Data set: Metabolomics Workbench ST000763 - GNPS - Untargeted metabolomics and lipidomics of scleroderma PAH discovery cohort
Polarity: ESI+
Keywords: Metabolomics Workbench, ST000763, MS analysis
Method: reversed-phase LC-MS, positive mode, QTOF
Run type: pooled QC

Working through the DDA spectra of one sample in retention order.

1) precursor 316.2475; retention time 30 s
85.029   17 <C4H5O2+>
88.112   3 <C5H14N+>
228.114   5
257.174   8 <C14H25O4+>
263.203   7
267.161   5
281.203   5
299.181   9
299.215   4
316.247   100 <C17H34NO4+ (precursor)>
Call: Level 3: CAR 10:0 | C17H33NO4 | [M+H]+.

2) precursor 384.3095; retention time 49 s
88.113   11
100.113   32
243.173   6
247.203   6
303.267   6 <C21H35O+>
313.254   8 <C22H33O+>
331.263   100 <C22H35O2+>
346.024   7
349.274   62 <C22H37O3+>
367.284   26 <C22H39O4+>
Call: Ion formula C22H42NO4+; adduct and structure open.

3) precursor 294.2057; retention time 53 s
57.073   3
137.060   3
161.097   38 <C11H13O+>
165.055   14 <C9H9O3+>
175.112   7 <C12H15O+>
179.107   12 <C11H15O2+>
203.107   32
221.118   100 <C13H17O3+>
277.180   22 <C17H25O3+>
294.207   44 <C17H28NO3+ (precursor)>
Call: Ion formula C17H28NO3+; adduct and structure open. Class: Benzene and substituted derivatives.

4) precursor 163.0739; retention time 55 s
51.029   3
57.073   2
77.040   57 <C6H5+>
102.093   3
105.034   100 <C7H5O+>
115.053   4
163.075   86 <C10H11O2+ (precursor)>
Call: Ion formula C10H11O2+; adduct and structure open.
Ranked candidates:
- Allyl benzoate, C=CCOC(=O)c1ccccc1 as [M+H]+: 32%
- Benzoylacetone, CC(=O)CC(=O)c1ccccc1 as [M+H]+: 7%
- cyclopropyl benzoate, O=C(OC1CC1)c1ccccc1 as [M+H]+: 4%
- 3-hydroxypropyl benzoate, O=C(OCCCO)c1ccccc1 as [M+H-H2O]+: 3%
- 2-hydroxypropyl benzoate, CC(O)COC(=O)c1ccccc1 as [M+H-H2O]+: 3%
- other: 51%

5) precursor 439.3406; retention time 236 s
315.305   19 <C23H39+>
317.320   6 <C23H41+>
333.315   42 <C23H41O+>
335.331   10 <C23H43O+>
351.326   48 <C23H43O2+>
361.311   15 <C24H41O2+>
379.324   11
395.351   16 <C25H47O3+>
421.333   8 <C26H45O4+>
439.342   100 <C26H47O5+ (precursor)>
Call: Ion formula C26H47O5+; adduct and structure open.

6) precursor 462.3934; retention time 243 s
151.074   8
165.091   6 <C10H13O2+>
166.086   8 <C9H12NO2+>
203.106   10 <C13H15O2+>
417.370   5
420.356   4
427.357   14 <C29H47O2+>
444.384   100 <C29H50NO2+>
445.366   4 <C29H49O3+>
462.395   96 <C29H52NO3+ (precursor)>
Call: Ion formula probably C29H52NO3+.

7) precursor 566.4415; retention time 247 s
88.077   3
88.113   57
153.054   3
293.211   3
321.242   3
369.351   100 <C27H45+>
391.321   5 <C25H43O3+>
419.352   15 <C27H47O3+>
461.362   11 <C29H49O4+>
479.372   76 <C29H51O5+>
Call: Ion formula C33H60NO6+; adduct and structure open. Class: Steroids and steroid derivatives.

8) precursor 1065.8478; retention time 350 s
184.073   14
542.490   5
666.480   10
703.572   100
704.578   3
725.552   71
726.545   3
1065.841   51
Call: Not annotated.

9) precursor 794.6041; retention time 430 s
184.074   18 <C5H15NO4P+>
526.327   1 <C28H49NO6P+>
653.549   19
735.527   1
792.068   1
794.600   100 <C46H85NO7P+ (precursor)>
Call: ether phosphatidylcholine; PC O-38:5; C46H84NO7P; [M+H]+. Only the total of carbons and double bonds is known.

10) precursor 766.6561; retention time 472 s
184.074   3 <C9H12O4+•>
236.238   2 <C16H30N+>
252.270   1 <C17H34N+>
264.270   11 <C18H34N+>
574.575   1
581.538   1
586.592   6 <C40H76NO+>
588.606   2 <C40H78NO+>
604.599   3 <C44H76+•>
766.653   100 <C46H88NO7+ (precursor)>
Call: Likely formula C46H89NO8 ([M+H-H2O]+, ion C46H88NO7+).

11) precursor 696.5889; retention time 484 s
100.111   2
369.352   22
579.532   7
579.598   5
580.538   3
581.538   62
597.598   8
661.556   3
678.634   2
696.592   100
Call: Ion formula C43H79NNaO4+; adduct and structure open. This ion alone may not settle the call.

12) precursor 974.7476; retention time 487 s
264.268   7 <C18H34N+>
602.627   1
614.623   7 <C42H80NO+>
632.635   48 <C42H82NO2+>
650.641   9
794.682   2
914.617   1
914.651   2
956.742   55 <C54H102NO12+>
974.744   100 <C54H104NO13+ (precursor)>
Call: C54H104NO13+ fits the precursor and fragments; [M+H]+ of C54H103NO13. Structure not assigned.
